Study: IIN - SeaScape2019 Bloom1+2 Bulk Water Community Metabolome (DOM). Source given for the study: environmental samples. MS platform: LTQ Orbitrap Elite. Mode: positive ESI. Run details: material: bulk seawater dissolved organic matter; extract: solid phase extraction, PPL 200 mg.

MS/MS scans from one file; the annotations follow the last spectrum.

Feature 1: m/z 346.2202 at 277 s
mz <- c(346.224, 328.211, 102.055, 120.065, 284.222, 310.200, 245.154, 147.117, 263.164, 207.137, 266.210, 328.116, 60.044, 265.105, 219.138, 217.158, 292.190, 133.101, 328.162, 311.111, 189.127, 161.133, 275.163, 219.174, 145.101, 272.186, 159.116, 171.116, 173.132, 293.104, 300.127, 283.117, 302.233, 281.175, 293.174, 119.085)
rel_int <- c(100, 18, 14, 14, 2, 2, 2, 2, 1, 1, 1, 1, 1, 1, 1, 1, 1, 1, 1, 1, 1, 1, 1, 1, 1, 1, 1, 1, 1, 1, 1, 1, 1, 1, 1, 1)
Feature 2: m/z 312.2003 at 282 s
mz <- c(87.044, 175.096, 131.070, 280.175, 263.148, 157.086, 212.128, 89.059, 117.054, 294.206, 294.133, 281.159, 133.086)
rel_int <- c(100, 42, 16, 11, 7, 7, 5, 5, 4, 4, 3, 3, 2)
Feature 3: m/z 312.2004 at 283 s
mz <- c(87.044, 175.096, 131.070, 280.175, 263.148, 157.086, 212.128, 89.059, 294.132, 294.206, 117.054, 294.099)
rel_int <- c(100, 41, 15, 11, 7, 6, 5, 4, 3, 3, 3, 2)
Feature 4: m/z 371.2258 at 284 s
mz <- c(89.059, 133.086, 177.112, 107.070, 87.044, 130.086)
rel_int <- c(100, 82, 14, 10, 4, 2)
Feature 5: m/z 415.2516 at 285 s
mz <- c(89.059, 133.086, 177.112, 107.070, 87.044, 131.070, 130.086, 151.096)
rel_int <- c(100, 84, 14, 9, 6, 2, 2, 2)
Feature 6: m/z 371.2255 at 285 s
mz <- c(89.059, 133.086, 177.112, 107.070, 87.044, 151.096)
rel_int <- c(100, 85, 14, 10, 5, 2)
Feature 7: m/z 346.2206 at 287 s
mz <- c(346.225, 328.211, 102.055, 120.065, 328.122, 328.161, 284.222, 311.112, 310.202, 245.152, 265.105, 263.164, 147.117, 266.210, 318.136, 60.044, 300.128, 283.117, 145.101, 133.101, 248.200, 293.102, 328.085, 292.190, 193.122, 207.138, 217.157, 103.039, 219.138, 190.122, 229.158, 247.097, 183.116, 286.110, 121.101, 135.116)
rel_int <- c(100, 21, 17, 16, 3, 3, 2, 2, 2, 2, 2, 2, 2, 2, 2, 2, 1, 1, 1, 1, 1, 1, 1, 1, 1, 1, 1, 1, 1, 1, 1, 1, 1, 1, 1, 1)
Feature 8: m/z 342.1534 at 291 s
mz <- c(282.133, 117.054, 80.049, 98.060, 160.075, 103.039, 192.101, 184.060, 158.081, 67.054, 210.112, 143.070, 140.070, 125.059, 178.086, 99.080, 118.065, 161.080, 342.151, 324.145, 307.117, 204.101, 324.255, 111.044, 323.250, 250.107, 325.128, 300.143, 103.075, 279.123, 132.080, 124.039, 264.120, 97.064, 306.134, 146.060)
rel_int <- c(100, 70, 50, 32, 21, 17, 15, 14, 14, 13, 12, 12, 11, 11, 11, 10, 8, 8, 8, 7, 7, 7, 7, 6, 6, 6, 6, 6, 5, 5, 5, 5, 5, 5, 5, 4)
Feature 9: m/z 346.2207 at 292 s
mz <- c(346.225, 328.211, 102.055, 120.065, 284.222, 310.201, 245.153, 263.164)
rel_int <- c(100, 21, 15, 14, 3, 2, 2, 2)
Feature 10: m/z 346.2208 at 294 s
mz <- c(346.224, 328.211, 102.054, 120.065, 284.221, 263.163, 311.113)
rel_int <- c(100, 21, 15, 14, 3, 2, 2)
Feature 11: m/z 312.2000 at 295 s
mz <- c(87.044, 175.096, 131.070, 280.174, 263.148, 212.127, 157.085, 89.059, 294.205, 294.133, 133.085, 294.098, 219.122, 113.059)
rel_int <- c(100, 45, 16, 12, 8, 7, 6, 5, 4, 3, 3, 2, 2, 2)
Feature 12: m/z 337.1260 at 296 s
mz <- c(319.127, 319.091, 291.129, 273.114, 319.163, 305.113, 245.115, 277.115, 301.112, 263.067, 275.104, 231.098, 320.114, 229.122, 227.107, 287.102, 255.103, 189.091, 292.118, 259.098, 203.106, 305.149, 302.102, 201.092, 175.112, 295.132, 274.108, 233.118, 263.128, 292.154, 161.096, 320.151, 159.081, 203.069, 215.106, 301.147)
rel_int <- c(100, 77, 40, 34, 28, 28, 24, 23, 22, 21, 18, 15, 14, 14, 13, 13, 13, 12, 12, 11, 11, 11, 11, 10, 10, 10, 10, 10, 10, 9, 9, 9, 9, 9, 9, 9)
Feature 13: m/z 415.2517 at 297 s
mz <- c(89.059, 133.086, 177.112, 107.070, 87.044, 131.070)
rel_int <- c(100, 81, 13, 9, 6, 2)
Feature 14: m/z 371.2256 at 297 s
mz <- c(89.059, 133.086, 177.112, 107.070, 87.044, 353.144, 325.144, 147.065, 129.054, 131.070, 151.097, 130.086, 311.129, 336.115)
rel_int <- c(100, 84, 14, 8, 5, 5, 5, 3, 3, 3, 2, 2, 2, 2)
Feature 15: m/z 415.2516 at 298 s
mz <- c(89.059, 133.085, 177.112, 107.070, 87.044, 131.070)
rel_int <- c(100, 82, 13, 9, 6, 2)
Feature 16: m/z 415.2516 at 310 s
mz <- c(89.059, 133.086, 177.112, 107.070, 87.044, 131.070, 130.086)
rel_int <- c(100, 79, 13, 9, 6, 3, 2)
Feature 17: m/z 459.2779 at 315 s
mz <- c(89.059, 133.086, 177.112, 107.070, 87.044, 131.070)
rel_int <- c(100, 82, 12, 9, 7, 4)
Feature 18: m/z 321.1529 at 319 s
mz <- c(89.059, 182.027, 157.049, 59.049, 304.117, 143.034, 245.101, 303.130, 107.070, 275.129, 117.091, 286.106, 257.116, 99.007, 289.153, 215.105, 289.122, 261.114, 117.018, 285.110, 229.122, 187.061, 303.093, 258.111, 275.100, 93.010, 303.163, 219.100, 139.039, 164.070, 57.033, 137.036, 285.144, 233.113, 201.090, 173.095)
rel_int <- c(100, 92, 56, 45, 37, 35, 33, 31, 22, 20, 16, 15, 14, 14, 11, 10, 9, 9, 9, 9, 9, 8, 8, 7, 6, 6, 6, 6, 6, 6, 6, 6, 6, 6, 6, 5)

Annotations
1 (346.2202): Unassigned.
2 (312.2003): Ion C13H30NO7+, likely [M+NH4]+ of C13H26O7; structure open. Class: Organooxygen compounds.
Ranked candidates for C13H26O7 [M+NH4]+: 0.18 COCCOCCOCCOCCOCCOC(C)=O; 0.07 2-methoxy-1,4,7,10,13,16-hexaoxacyclooctadecane, COC1COCCOCCOCCOCCOCCO1; 0.03 COCCOCCOCCOCCOCCOCC=O; 0.72 none of these
3 (312.2004): Ion C13H30NO7+, likely [M+NH4]+ of C13H26O7; structure open. Class: Organooxygen compounds.
Ranked candidates for C13H26O7 [M+NH4]+: 0.18 COCCOCCOCCOCCOCCOC(C)=O; 0.07 2-methoxy-1,4,7,10,13,16-hexaoxacyclooctadecane, COC1COCCOCCOCCOCCOCCO1; 0.03 COCCOCCOCCOCCOCCOCC=O; 0.72 none of these
4 (371.2258): Octaethylene glycol, OCCOCCOCCOCCOCCOCCOCCOCCO; C16H34O9, [M+H]+. No standard was run. Class: Organooxygen compounds.
Ranked candidates for C16H34O9 [M+H]+: 0.92 Octaethylene glycol, OCCOCCOCCOCCOCCOCCOCCOCCO; 0.08 none of these
5 (415.2516): Tentative: Nonaethylene glycol (C18H38O10, [M+H]+), OCCOCCOCCOCCOCCOCCOCCOCCOCCO, or a close isomer.
6 (371.2255): Octaethylene glycol, OCCOCCOCCOCCOCCOCCOCCOCCO; C16H34O9, [M+H]+. No standard was run.
Ranked candidates for C16H34O9 [M+H]+: 0.92 Octaethylene glycol, OCCOCCOCCOCCOCCOCCOCCOCCO; 0.08 none of these
7 (346.2206): Unassigned.
8 (342.1534): The ion is C16H24NO7+.
9 (346.2207): No annotation.
10 (346.2208): Unknown.
11 (312.2000): Ion C13H30NO7+, likely [M+NH4]+ of C13H26O7; structure open.
Ranked candidates for C13H26O7 [M+NH4]+: 0.18 COCCOCCOCCOCCOCCOC(C)=O; 0.07 2-methoxy-1,4,7,10,13,16-hexaoxacyclooctadecane, COC1COCCOCCOCCOCCOCCO1; 0.03 COCCOCCOCCOCCOCCOCC=O; 0.72 none of these
12 (337.1260): No annotation.
13 (415.2517): Nonaethylene glycol, OCCOCCOCCOCCOCCOCCOCCOCCOCCO; C18H38O10, [M+H]+. No standard was run.
Ranked candidates for C18H38O10 [M+H]+: 0.92 Nonaethylene glycol, OCCOCCOCCOCCOCCOCCOCCOCCOCCO; 0.08 none of these
14 (371.2256): Octaethylene glycol, OCCOCCOCCOCCOCCOCCOCCOCCO; C16H34O9, [M+H]+. No standard was run.
Ranked candidates for C16H34O9 [M+H]+: 0.90 Octaethylene glycol, OCCOCCOCCOCCOCCOCCOCCOCCO; 0.10 none of these
15 (415.2516): Nonaethylene glycol, OCCOCCOCCOCCOCCOCCOCCOCCOCCO; C18H38O10, [M+H]+. No standard was run.
Ranked candidates for C18H38O10 [M+H]+: 0.92 Nonaethylene glycol, OCCOCCOCCOCCOCCOCCOCCOCCOCCO; 0.08 none of these
16 (415.2516): Tentative: Nonaethylene glycol (C18H38O10, [M+H]+), OCCOCCOCCOCCOCCOCCOCCOCCOCCO, or a close isomer.
17 (459.2779): decaethylene glycol, OCCOCCOCCOCCOCCOCCOCCOCCOCCOCCO; C20H42O11, [M+H]+. No standard was run.
Ranked candidates for C20H42O11 [M+H]+: 0.91 decaethylene glycol, OCCOCCOCCOCCOCCOCCOCCOCCOCCOCCO; 0.09 none of these
18 (321.1529): Ion C14H25O8+, likely [M+H]+ of C14H24O8; structure open.
Ranked candidates for C14H24O8 [M+H]+: 0.17 bis[2-(2-methoxyethoxy)ethyl] (Z)-but-2-enedioate, COCCOCCOC(=O)C=CC(=O)OCCOCCOC; 0.83 none of these
